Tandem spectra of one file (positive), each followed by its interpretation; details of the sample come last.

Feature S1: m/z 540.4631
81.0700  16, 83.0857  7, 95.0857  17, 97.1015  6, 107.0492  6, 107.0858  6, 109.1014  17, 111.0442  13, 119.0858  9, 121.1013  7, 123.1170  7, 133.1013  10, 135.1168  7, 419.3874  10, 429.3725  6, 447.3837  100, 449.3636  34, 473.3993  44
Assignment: C32H62NO5+; most likely C32H58O5 as [M+NH4]+. No structure assigned. RT 9.8 min.
Assigned peaks: 473.3993 C31H53O3+ (CH9NO2 lost) | 447.3837 C29H51O3+ (C3H11NO2 lost) | 429.3725 C29H49O2+ | 419.3874 C28H51O2+ | 135.1168 C10H15+ | 133.1013 C10H13+ | 123.1170 C9H15+ | 121.1013 C9H13+ | 119.0858 C9H11+ | 111.0442 C6H7O2+ | 109.1014 C8H13+ | 107.0858 C8H11+ | 107.0492 C7H7O+ | 97.1015 C7H13+ | 95.0857 C7H11+ | 83.0857 C6H11+ | 81.0700 C6H9+

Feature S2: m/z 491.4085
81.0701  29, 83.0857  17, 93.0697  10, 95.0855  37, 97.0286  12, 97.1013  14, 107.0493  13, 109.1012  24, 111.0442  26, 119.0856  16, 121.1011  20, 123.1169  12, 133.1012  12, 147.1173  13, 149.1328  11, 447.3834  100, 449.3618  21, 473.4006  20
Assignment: The ion is best explained as C31H55O4+. RT 9.9 min.
Assigned peaks: 473.4006 C31H53O3+ (H2O lost) | 449.3618 C28H49O4+ (C3H6 lost) | 447.3834 C29H51O3+ (C2H4O lost) | 149.1328 C11H17+ | 147.1173 C11H15+ | 133.1012 C10H13+ | 123.1169 C9H15+ | 121.1011 C9H13+ | 119.0856 C9H11+ | 111.0442 C6H7O2+ | 109.1012 C8H13+ | 107.0493 C7H7O+ | 97.1013 C7H13+ | 97.0286 C5H5O2+ | 95.0855 C7H11+ | 93.0697 C7H9+ | 83.0857 C6H11+ | 81.0701 C6H9+

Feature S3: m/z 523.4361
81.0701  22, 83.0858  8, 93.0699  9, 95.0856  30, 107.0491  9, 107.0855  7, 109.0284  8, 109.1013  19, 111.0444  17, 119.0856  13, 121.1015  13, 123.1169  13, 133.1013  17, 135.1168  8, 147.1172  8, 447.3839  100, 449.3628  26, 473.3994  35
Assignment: Best ion formula, uncertain: C32H59O5+. RT 9.8 min.
Assigned peaks: 473.3994 C31H53O3+ (CH6O2 lost) | 449.3628 C28H49O4+ (C4H10O lost) | 447.3839 C29H51O3+ (C3H8O2 lost) | 147.1172 C11H15+ | 135.1168 C10H15+ | 133.1013 C10H13+ | 123.1169 C9H15+ | 121.1015 C9H13+ | 119.0856 C9H11+ | 111.0444 C6H7O2+ | 109.1013 C8H13+ | 109.0284 C6H5O2+ | 107.0855 C8H11+ | 107.0491 C7H7O+ | 95.0856 C7H11+ | 93.0699 C7H9+ | 83.0858 C6H11+ | 81.0701 C6H9+

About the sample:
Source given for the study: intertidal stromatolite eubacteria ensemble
MS platform: Q Exactive
Preparation in this study: Stromatolite extracts and Combiflash C18 fractions analysed by LC-MS/MS on a Q Exactive.
Setting: intertidal pool
Study: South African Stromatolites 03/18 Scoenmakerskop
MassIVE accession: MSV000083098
